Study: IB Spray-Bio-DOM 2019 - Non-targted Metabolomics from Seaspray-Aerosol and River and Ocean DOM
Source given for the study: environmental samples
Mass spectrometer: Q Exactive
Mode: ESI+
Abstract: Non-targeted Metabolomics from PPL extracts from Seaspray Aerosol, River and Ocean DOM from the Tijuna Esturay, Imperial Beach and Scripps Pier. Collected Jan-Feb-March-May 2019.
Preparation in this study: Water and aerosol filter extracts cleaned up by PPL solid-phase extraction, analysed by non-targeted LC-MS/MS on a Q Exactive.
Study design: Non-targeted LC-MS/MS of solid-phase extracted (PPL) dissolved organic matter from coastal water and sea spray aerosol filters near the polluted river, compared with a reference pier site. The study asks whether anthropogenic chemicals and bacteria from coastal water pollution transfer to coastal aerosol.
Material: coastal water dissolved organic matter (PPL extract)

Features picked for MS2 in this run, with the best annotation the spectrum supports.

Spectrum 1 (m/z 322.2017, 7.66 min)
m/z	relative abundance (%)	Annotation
322.2022	19	C18H28NO4+ (precursor)
263.1281	11	C15H19O4+ (C3H9N lost)
99.0442	100	C5H7O2+
Assignment: Ion formula probably C18H28NO4+. Estimated probability 0.80.

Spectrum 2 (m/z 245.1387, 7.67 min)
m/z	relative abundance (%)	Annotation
227.1071	23
213.1123	40	C11H17O4+ (CH4O lost)
199.0965	100	C10H15O4+ (C2H6O lost)
195.1018	22	C11H15O3+ (CH6O2 lost)
185.0962	12
181.0864	21	C10H13O3+ (C2H8O2 lost)
177.1276	7
175.0392	37
171.1017	11	C9H15O3+ (C3H6O2 lost)
169.0863	10	C9H13O3+ (C3H8O2 lost)
163.0756	71	C10H11O2+ (C2H10O3 lost)
153.0912	86	C9H13O2+ (C3H8O3 lost)
149.1327	27	C11H17+ (CH4O5 lost)
139.0755	11	C8H11O2+ (C4H10O3 lost)
135.1165	7	C10H15+ (C2H6O5 lost)
135.0806	91	C9H11O+ (C3H10O4 lost)
131.0493	8	C9H7O+ (C3H14O4 lost)
125.0963	37	C8H13O+ (C4H8O4 lost)
121.1013	7	C9H13+ (C3H8O5 lost)
121.0649	27	C8H9O+ (C4H12O4 lost)
117.0700	26	C9H9+ (C3H12O5 lost)
107.0856	24	C8H11+ (C4H10O5 lost)
107.0492	9	C7H7O+ (C5H14O4 lost)
95.0855	8	C7H11+ (C5H10O5 lost)
93.0700	68	C7H9+ (C5H12O5 lost)
91.0543	18	C7H7+ (C5H14O5 lost)
81.0701	10	C6H9+ (C6H12O5 lost)
79.0545	11	C6H7+ (C6H14O5 lost)
Assignment: C12H21O5+; most likely C12H20O5 as [M+H]+. No structure assigned. Estimated probability 0.95.

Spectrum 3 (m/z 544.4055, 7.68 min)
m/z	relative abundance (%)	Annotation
233.1752	3
219.1594	5	C11H23O4+
177.1125	3
175.1331	12	C9H19O3+
175.0970	7	C8H15O4+
169.1224	5	C10H17O2+
161.1174	12	C8H17O3+
145.0861	29	C7H13O3+
133.0862	10
131.0705	100	C6H11O3+
125.0963	7	C8H13O+
117.0912	35	C6H13O2+
117.0548	10	C5H9O3+
115.0755	9	C6H11O2+
103.0755	27	C5H11O2+
101.0598	8	C5H9O2+
97.1014	5	C7H13+
89.0599	18	C4H9O2+
87.0442	10	C4H7O2+
83.0858	4
Assignment: C26H58NO10+; most likely C26H54O10 as [M+NH4]+. No structure assigned. Estimated probability 0.97.

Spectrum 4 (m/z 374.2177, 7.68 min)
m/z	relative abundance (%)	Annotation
179.0917	8	C7H15O5+ (C11H17NO2 lost)
175.0967	6	C8H15O4+ (C10H17NO3 lost)
131.0704	23	C6H11O3+
117.0547	56	C5H9O3+
99.0442	6	C5H7O2+
91.0543	100	C7H7+
89.0599	4
87.0442	32	C4H7O2+
Assignment: C18H32NO7+; most likely C18H28O7 as [M+NH4]+. No structure assigned. Estimated probability 0.99.
Possible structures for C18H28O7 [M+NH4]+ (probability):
  0.17 COC(=O)COCCOCCOCCOCCOCc1ccccc1
  0.16 O=C(CCOCCOCCOCCOCCO)OCc1ccccc1
  0.12 O=C(O)CCOCCOCCOCCOCCOCc1ccccc1
  0.55 not listed

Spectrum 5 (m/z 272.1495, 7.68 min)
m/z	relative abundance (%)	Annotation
255.1229	9	C13H19O5+ (NH3 lost)
177.0911	7	C11H13O2+ (C2H9NO3 lost)
149.0963	11	C10H13O+ (C3H9NO4 lost)
135.0805	4	C9H11O+ (C4H11NO4 lost)
133.0649	8	C9H9O+ (C4H13NO4 lost)
128.1435	3
121.0649	13	C8H9O+ (C5H13NO4 lost)
117.0547	100	C5H9O3+ (C8H13NO2 lost)
105.0700	4
Assignment: C13H22NO5+; most likely C13H18O5 as [M+NH4]+. No structure assigned. Estimated probability 0.98.
